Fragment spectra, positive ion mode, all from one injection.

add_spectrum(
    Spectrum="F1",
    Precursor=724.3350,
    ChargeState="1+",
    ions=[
    (56.9610,6),
    (60.0448,40,"C2H6NO+"),
    (70.0655,32,"C4H8N+"),
    (84.0446,33,"C4H6NO+"),
    (85.0286,8,"C4H5O2+"),
    (96.0441,7,"C5H6NO+"),
    (113.0710,11,"C5H9N2O+"),
    (116.0708,60,"C5H10NO2+"),
    (126.0548,95,"C6H8NO2+"),
    (138.0549,86,"C7H8NO2+"),
    (138.0648,15),
    (144.0655,68,"C6H10NO3+"),
    (168.0654,9,"C8H10NO3+"),
    (169.9860,13),
    (186.0762,66,"C8H12NO4+"),
    (191.0405,9,"C4H7N4O5+"),
    (204.0866,32,"C8H14NO5+"),
    (209.1034,12,"C9H13N4O2+"),
    (226.0447,15,"C6H6N6O4+•"),
    (227.1140,100,"C9H15N4O3+"),
    (244.1403,45,"C9H18N5O3+"),
    (262.1507,64,"C9H20N5O4+"),
    (305.9034,9),
    (359.2037,83),
    (398.0370,7),
    (562.2864,11),
    (724.3359,47,"C28H50N7O15+ precursor")
]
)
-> Likely formula C28H49N7O15 ([M+H]+, ion C28H50N7O15+). tR 19 s.

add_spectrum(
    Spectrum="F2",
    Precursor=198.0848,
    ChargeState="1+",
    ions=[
    (69.0451,9,"C3H5N2+"),
    (74.0966,5,"C4H12N+"),
    (80.9480,67),
    (82.9451,33),
    (84.9599,4),
    (100.1119,10),
    (110.0713,25,"C5H8N3+ (loss of CH5NaO3)"),
    (132.9584,6),
    (137.0686,18,"C5H10N2NaO+ (loss of CH3NO2)"),
    (138.0526,83,"C5H9NNaO2+ (loss of CH4N2O)"),
    (152.0684,34),
    (152.0817,20),
    (153.0634,84,"C5H10N2NaO2+ (loss of CH3NO)"),
    (155.0791,21,"C5H12N2NaO2+ (loss of HNCO)"),
    (156.0767,11,"C6H10N3O2+ (loss of H3NaO)"),
    (156.9590,8),
    (162.0635,5),
    (166.0856,5),
    (174.9688,5),
    (179.0906,29),
    (180.0765,12),
    (180.0998,8),
    (181.0586,43,"C6H10N2NaO3+ (loss of NH3)"),
    (198.0849,100,"C6H13N3NaO3+ precursor")
]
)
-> Best structure, with high confidence: Citrulline, NC(=O)NCCCC(N)C(=O)O (C6H13N3O3, [M+Na]+). Class: Carboxylic acids and derivatives. tR 20 s.
Ranked candidates for C6H13N3O3 [M+Na]+: Citrulline, NC(=O)NCCCC(N)C(=O)O: 92%; none of these: 8%

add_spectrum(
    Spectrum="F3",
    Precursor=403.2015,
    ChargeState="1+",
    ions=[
    (70.0655,100,"C4H8N+"),
    (72.0811,6,"C4H10N+"),
    (129.1022,17,"C6H13N2O+"),
    (247.1112,97,"C10H19N2O3S+"),
    (248.1158,6)
]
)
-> Likely formula C17H30N4O5S ([M+H]+, ion C17H31N4O5S+). Class: Polypeptides. tR 133 s.
Ranked candidates for C17H30N4O5S [M+H]+: CSCCC(NC(=O)C1CCCN1C(=O)C(NC(=O)CN)C(C)C)C(=O)O (in silico): 22%; none of these: 78%

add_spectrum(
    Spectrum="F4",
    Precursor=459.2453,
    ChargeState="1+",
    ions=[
    (70.0655,100,"C4H8N+"),
    (74.0602,6,"C3H8NO+"),
    (84.0447,6,"C4H6NO+"),
    (86.0966,6,"C5H12N+"),
    (102.0549,21,"C4H8NO2+"),
    (171.1128,42,"C8H15N2O2+"),
    (181.0979,6,"C9H13N2O2+"),
    (197.1284,25,"C10H17N2O2+"),
    (198.8672,5),
    (199.1080,66,"C9H15N2O3+"),
    (227.1026,24,"C10H15N2O4+"),
    (243.1335,37,"C11H19N2O4+"),
    (271.2138,6,"C13H27N4O2+"),
    (328.1475,18),
    (347.3418,6),
    (358.1978,23,"C16H28N3O6+"),
    (459.2446,28,"C20H35N4O8+ precursor")
]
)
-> Likely formula C20H34N4O8 ([M+H]+, ion C20H35N4O8+). tR 142 s.
Ranked candidates for C20H34N4O8 [M+H]+: CC(C)CC(NC(=O)C(CCC(=O)O)NC(=O)C1CCCN1C(=O)C(N)C(C)O)C(=O)O (in silico): 13%; CCC(C)C(NC(=O)C(CCC(=O)O)NC(=O)C1CCCN1C(=O)C(N)C(C)O)C(=O)O (in silico): 4%; none of these: 83%

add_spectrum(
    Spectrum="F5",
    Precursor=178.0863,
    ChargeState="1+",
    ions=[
    (119.0492,6,"C8H7O+ (loss of C2H5NO)"),
    (132.0808,100,"C9H10N+ (loss of CH2O2)"),
    (133.0841,4),
    (155.9746,9),
    (178.0860,11,"C10H12NO2+ precursor")
]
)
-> Likely formula C10H11NO2 ([M+H]+, ion C10H12NO2+). tR 162 s.
Ranked candidates for C10H11NO2 [M+H]+: 1,2,3,4-Tetrahydroisoquinoline-3-carboxylic acid, O=C(O)C1Cc2ccccc2CN1: 12%; O=C(O)C1NCCc2ccccc21: 3%; none of these: 85%

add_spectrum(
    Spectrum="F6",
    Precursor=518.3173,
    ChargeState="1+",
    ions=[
    (53.9188,6),
    (70.0653,7),
    (82.9009,8),
    (83.0492,7,"C5H7O+"),
    (87.0440,32,"C4H7O2+"),
    (89.0599,92,"C4H9O2+"),
    (90.9904,6),
    (102.0547,6),
    (103.0388,100,"C4H7O3+"),
    (117.9906,6),
    (131.0700,8,"C6H11O3+"),
    (133.0859,65,"C6H13O3+"),
    (147.0642,7),
    (177.1119,18,"C8H17O4+"),
    (196.7925,7),
    (207.1221,9,"C9H19O5+")
]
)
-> Likely formula C22H44O12 ([M+NH4]+, ion C22H48NO12+). Class: Carboxylic acids and derivatives. tR 167 s.
Ranked candidates for C22H44O12 [M+NH4]+: CCOC(=O)COCCOCCOCCOCCOCCOCCOCCOCCOCCO (in silico): 20%; COC(=O)CCOCCOCCOCCOCCOCCOCCOCCOCCOCCO: 3%; none of these: 77%

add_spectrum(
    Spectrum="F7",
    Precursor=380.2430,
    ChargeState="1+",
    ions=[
    (55.9175,2),
    (73.0649,11,"C4H9O+"),
    (99.1376,3),
    (348.2159,38,"C20H30NO4+ (loss of CH4O)"),
    (380.2431,100,"C21H34NO5+ precursor")
]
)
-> The ion is C21H34NO5+. tR 256 s.
Ranked candidates for C21H33NO5 [M+H]+: COC1CC2CC3OCOC3CC2C2C1C1CCC3OCOC3C1CN2C: 11%; none of these: 89%

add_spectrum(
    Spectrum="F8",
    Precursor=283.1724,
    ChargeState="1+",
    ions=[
    (55.0548,16,"C4H7+"),
    (57.0705,22,"C4H9+"),
    (67.0547,41,"C5H7+"),
    (69.0702,39,"C5H9+"),
    (79.0545,61,"C6H7+"),
    (81.0701,66,"C6H9+"),
    (83.0494,10,"C5H7O+"),
    (83.0857,20,"C6H11+"),
    (84.9602,5),
    (85.1012,8,"C6H13+"),
    (89.0599,7),
    (91.0543,10,"C7H7+"),
    (93.0699,96,"C7H9+"),
    (95.0857,40,"C7H11+"),
    (97.0105,6,"C5H5S+"),
    (97.0650,17,"C6H9O+"),
    (97.1010,5,"C7H13+"),
    (105.0701,10,"C8H9+"),
    (107.0857,57,"C8H11+"),
    (109.1012,23,"C8H13+"),
    (119.0856,7,"C9H11+"),
    (121.0650,16,"C8H9O+"),
    (121.1011,54,"C9H13+"),
    (123.1169,7,"C9H15+"),
    (125.0596,7,"C7H9O2+"),
    (131.0856,8,"C10H11+"),
    (135.0807,8,"C9H11O+"),
    (135.1173,10,"C10H15+"),
    (139.0755,18,"C8H11O2+"),
    (145.1019,7,"C11H13+"),
    (157.1048,11,"C9H17S+"),
    (161.1326,6,"C12H17+"),
    (163.1482,80,"C12H19+"),
    (205.1595,6,"C14H21O+ (loss of C2H6OS)"),
    (223.1515,8,"C14H23S+ (loss of C2H4O2)"),
    (283.1737,100,"C16H27O2S+ precursor")
]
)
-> The ion is C16H27O2S+. Another ion of the same compound would help confirm this. tR 292 s.

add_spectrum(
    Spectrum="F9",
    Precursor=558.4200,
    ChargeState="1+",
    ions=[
    (59.0496,100,"C3H7O+"),
    (86.0963,6),
    (89.0596,6,"C4H9O2+"),
    (91.9156,10),
    (104.1070,34),
    (115.0752,9,"C6H11O2+"),
    (117.0908,33,"C6H13O2+"),
    (175.1327,7,"C9H19O3+"),
    (197.8518,7),
    (291.2651,7),
    (307.7751,8),
    (438.2651,7)
]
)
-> The ion is C27H60NO10+. Class: Organooxygen compounds. tR 299 s.

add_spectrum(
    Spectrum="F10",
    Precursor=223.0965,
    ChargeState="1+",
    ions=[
    (72.9374,6),
    (113.9637,8),
    (141.9585,12),
    (149.0234,100,"C8H5O3+ (loss of C4H10O)"),
    (150.0267,5),
    (153.9591,7),
    (155.9747,14),
    (159.9691,9),
    (177.0546,19,"C10H9O3+ (loss of C2H6O)"),
    (177.9564,10),
    (195.0647,5,"C10H11O4+ (loss of C2H4)"),
    (200.9722,12)
]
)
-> Best structure, with high confidence: Diethyl phthalate, CCOC(=O)c1ccccc1C(=O)OCC (C12H14O4, [M+H]+). Class: Benzene and substituted derivatives. tR 301 s.
Ranked candidates for C12H14O4 [M+H]+: Diethyl phthalate, CCOC(=O)c1ccccc1C(=O)OCC: 92%; none of these: 8%

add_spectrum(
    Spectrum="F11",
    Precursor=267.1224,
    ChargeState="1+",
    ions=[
    (55.0547,7,"C4H7+"),
    (67.0547,5,"C5H7+"),
    (69.0701,6,"C5H9+"),
    (71.0495,15,"C4H7O+"),
    (71.0858,14,"C5H11+"),
    (81.0699,14,"C6H9+"),
    (83.0493,22,"C5H7O+"),
    (83.0856,6,"C6H11+"),
    (93.0699,5,"C7H9+"),
    (95.0854,14,"C7H11+"),
    (99.0804,9,"C6H11O+"),
    (101.0598,6,"C5H9O2+"),
    (107.0492,100,"C7H7O+"),
    (109.1012,10,"C8H13+"),
    (119.0854,6,"C9H11+"),
    (121.0647,5,"C8H9O+"),
    (133.1011,6,"C10H13+"),
    (137.0962,5,"C9H13O+"),
    (147.1171,6,"C11H15+"),
    (151.1118,27,"C10H15O+"),
    (249.1849,18),
    (267.1223,39,"C14H19O5+ precursor")
]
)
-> The ion is C14H19O5+. tR 320 s.

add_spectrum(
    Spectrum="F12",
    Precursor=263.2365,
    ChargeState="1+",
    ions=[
    (55.0547,14,"C4H7+"),
    (57.0703,19,"C4H9+ (*C(C)(C)C)"),
    (67.0546,52,"C5H7+"),
    (69.0701,20,"C5H9+"),
    (71.0855,9),
    (79.0546,11,"C6H7+"),
    (81.0700,94,"C6H9+"),
    (83.0859,11,"C6H11+"),
    (84.9599,12),
    (91.0541,11,"C7H7+"),
    (93.0699,38,"C7H9+"),
    (95.0492,8),
    (95.0854,83,"C7H11+"),
    (97.1013,15),
    (105.0700,18,"C8H9+"),
    (107.0856,22,"C8H11+"),
    (109.1012,60,"C8H13+"),
    (119.0854,11,"C9H11+"),
    (121.1013,35,"C9H13+"),
    (123.1169,39,"C9H15+"),
    (133.1014,15,"C10H13+"),
    (135.1167,16,"C10H15+"),
    (135.9799,10),
    (149.0598,15),
    (149.1323,13,"C11H17+"),
    (161.1323,14,"C12H17+"),
    (163.1478,13,"C12H19+"),
    (165.1630,10),
    (175.1473,11,"C13H19+ (loss of C5H12O)"),
    (199.0635,15),
    (217.0748,9),
    (228.9378,10),
    (245.2273,75,"C18H29+ (loss of H2O)"),
    (263.2354,100,"C18H31O+ precursor")
]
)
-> [M+H]+ of 2,4,6-Tri-tert-butylphenol (C18H30O); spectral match. CC(C)(C)c1cc(C(C)(C)C)c(O)c(C(C)(C)C)c1. Belongs to Benzenoids / Benzene and substituted derivatives. tR 322 s.

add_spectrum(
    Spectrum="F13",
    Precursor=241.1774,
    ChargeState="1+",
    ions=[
    (55.0547,9,"C4H7+"),
    (57.0704,14,"C4H9+"),
    (69.0702,14,"C5H9+"),
    (71.0858,4,"C5H11+"),
    (81.0700,9,"C6H9+"),
    (83.0857,10,"C6H11+"),
    (85.0653,2,"C5H9O+"),
    (85.1011,3,"C6H13+"),
    (93.0698,2,"C7H9+"),
    (95.0854,10,"C7H11+"),
    (97.1012,7,"C7H13+"),
    (107.0850,2,"C8H11+"),
    (109.1012,7,"C8H13+"),
    (111.1170,2,"C8H15+"),
    (121.1012,4,"C9H13+"),
    (123.1168,3,"C9H15+"),
    (125.0232,2),
    (135.1167,4,"C10H15+"),
    (139.1121,3,"C9H15O+"),
    (149.1322,4,"C11H17+ (loss of CH9NaO3)"),
    (153.1277,2,"C10H17O+ (loss of C2H9NaO2)"),
    (158.1541,7),
    (167.0326,2),
    (176.9382,2),
    (200.2006,7),
    (205.1951,8),
    (223.2054,2),
    (241.1774,100,"C12H26NaO3+ precursor")
]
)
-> Likely formula C12H26O3 ([M+Na]+, ion C12H26NaO3+). Class: Organooxygen compounds. Another ion of the same compound would help confirm this. tR 348 s.

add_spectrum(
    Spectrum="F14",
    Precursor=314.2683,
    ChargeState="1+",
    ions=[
    (60.0448,25,"C2H6NO+"),
    (88.0393,100,"C3H6NO2+")
]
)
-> Formula only (level 4): C18H35NO3, [M+H]+. tR 352 s.

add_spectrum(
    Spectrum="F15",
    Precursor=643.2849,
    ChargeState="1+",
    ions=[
    (67.0546,17,"C5H7+"),
    (79.0545,9,"C6H7+"),
    (81.0700,9,"C6H9+"),
    (91.0540,10,"C7H7+"),
    (93.0699,10,"C7H9+"),
    (95.0854,6,"C7H11+"),
    (104.1068,5),
    (119.0859,18,"C9H11+"),
    (129.0547,7,"C6H9O3+"),
    (131.0854,4,"C10H11+"),
    (133.1010,7,"C10H13+"),
    (145.1007,6,"C11H13+"),
    (176.9922,27,"C3H7NaO5P+"),
    (195.0029,6,"C3H9NaO6P+"),
    (203.0528,20,"C6H12NaO6+"),
    (265.0091,39,"C6H11NaO8P+"),
    (283.0185,100,"C6H13NaO9P+"),
    (361.2732,6,"C23H37O3+"),
    (401.2680,17),
    (428.3305,5),
    (463.2208,67,"C23H37NaO6P+"),
    (464.2201,7),
    (481.2322,7,"C23H39NaO7P+"),
    (490.9971,5),
    (643.2847,51,"C29H49NaO12P+ precursor")
]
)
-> [M+Na]+ of LPI 20:4, C29H49O12P. tR 356 s.

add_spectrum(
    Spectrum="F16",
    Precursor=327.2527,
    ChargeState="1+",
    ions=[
    (55.0547,9,"C4H7+"),
    (57.0339,7,"C3H5O+"),
    (57.0704,13,"C4H9+"),
    (67.0546,31,"C5H7+"),
    (69.0702,55,"C5H9+"),
    (71.0858,80,"C5H11+"),
    (81.0700,53,"C6H9+"),
    (83.0857,63,"C6H11+"),
    (85.1011,9,"C6H13+"),
    (93.0703,18,"C7H9+"),
    (95.0160,6),
    (95.0856,58,"C7H11+"),
    (97.0650,10,"C6H9O+"),
    (97.1012,42,"C7H13+"),
    (99.0805,67),
    (105.0698,9,"C8H9+"),
    (107.0855,20,"C8H11+"),
    (109.1014,30,"C8H13+"),
    (111.1169,9,"C8H15+"),
    (119.0857,8,"C9H11+"),
    (121.1011,36,"C9H13+"),
    (123.1168,25,"C9H15+"),
    (127.1119,7),
    (133.1012,13,"C10H13+"),
    (135.1167,12,"C10H15+"),
    (137.0964,8,"C9H13O+"),
    (137.1326,10,"C10H17+"),
    (147.1171,8,"C11H15+"),
    (149.1327,9,"C11H17+"),
    (161.1327,13,"C12H17+"),
    (187.9829,7),
    (207.2110,7),
    (217.1954,25,"C16H25+"),
    (240.9107,12),
    (271.2273,35),
    (327.2513,100,"C19H35O4+ precursor")
]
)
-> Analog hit: MG 16:1 | [M+H]+ | delta -2.0157 | -H2. So [M+H]+ of C19H34O4. Treat the relationship as a lead only. tR 358 s.

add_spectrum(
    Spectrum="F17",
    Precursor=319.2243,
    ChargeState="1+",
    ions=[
    (67.0547,5,"C5H7+"),
    (69.0702,1,"C5H9+"),
    (79.0545,4,"C6H7+"),
    (81.0702,5,"C6H9+"),
    (91.0540,3,"C7H7+"),
    (93.0700,15,"C7H9+"),
    (95.0856,4,"C7H11+"),
    (97.0648,1,"C6H9O+"),
    (97.1011,1,"C7H13+"),
    (107.0856,7,"C8H11+"),
    (109.1010,2,"C8H13+"),
    (119.0857,1,"C9H11+"),
    (121.1012,13,"C9H13+"),
    (123.0798,1,"C8H11O+"),
    (131.0862,1,"C10H11+"),
    (133.1012,1,"C10H13+"),
    (135.1169,6,"C10H15+"),
    (145.1008,1,"C11H13+"),
    (149.1323,3,"C11H17+"),
    (161.1313,1),
    (254.8440,1),
    (255.1265,3),
    (272.8542,1),
    (273.1371,1),
    (301.2520,1),
    (319.2235,100,"C18H32NaO3+ precursor")
]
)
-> The ion is C18H32NaO3+. Another ion of the same compound would help confirm this. tR 371 s.

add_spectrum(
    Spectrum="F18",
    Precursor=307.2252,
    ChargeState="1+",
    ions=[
    (67.0546,10,"C5H7+"),
    (69.0701,9,"C5H9+"),
    (81.0701,25,"C6H9+"),
    (83.0857,16,"C6H11+"),
    (86.0964,5),
    (93.0699,11,"C7H9+"),
    (95.0857,24,"C7H11+"),
    (97.1012,5,"C7H13+"),
    (107.0856,10,"C8H11+"),
    (109.1013,13,"C8H13+"),
    (111.0804,6,"C7H11O+"),
    (119.0857,5,"C9H11+"),
    (121.1013,11,"C9H13+"),
    (131.0849,8,"C10H11+"),
    (133.1011,10,"C10H13+"),
    (135.1170,5,"C10H15+"),
    (145.1013,14,"C11H13+"),
    (147.1170,10,"C11H15+"),
    (149.1325,5,"C11H17+"),
    (159.1172,19,"C12H15+"),
    (163.1119,10,"C11H15O+"),
    (168.0270,10),
    (173.1324,52,"C13H17+"),
    (177.1270,5,"C12H17O+"),
    (184.0731,6),
    (187.1481,5,"C14H19+"),
    (189.1276,6,"C13H17O+"),
    (191.1425,12,"C13H19O+"),
    (205.0448,26),
    (229.1947,19,"C17H25+ (loss of C2H6O3)"),
    (239.1799,14,"C18H23+ (loss of CH8O3)"),
    (256.0030,23),
    (257.1901,36,"C18H25O+ (loss of CH6O2)"),
    (275.2004,65,"C18H27O2+ (loss of CH4O)"),
    (296.1468,29),
    (307.2254,100,"C19H31O3+ precursor")
]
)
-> The ion is C19H31O3+. tR 373 s.
Ranked candidates for C19H30O3 [M+H]+: CCC=CCC1=C(CCCCCCCC(=O)OC)CCC1=O (in silico): 8%; CCCCC=CC1=C(CCCCCCC(=O)OC)C(=O)CC1: 5%; CCCC=CC1=C(CCCCCCCC(=O)OC)C(=O)CC1: 5%; none of these: 82%

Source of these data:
Species: Mus musculus
Mass spectrometer: Q Exactive
Study design: Mouse serum metabolomics comparing sleep-deprived mice with controls. Serum was collected at necropsy and analysed by untargeted LC-MS/MS in positive mode.
Strain: C57BL/6N
Material: serum
Treatment: sleep deprivation
Method: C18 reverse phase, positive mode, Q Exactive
Extract: methanol-water (4:1)
Project: ONR Primary - plasma
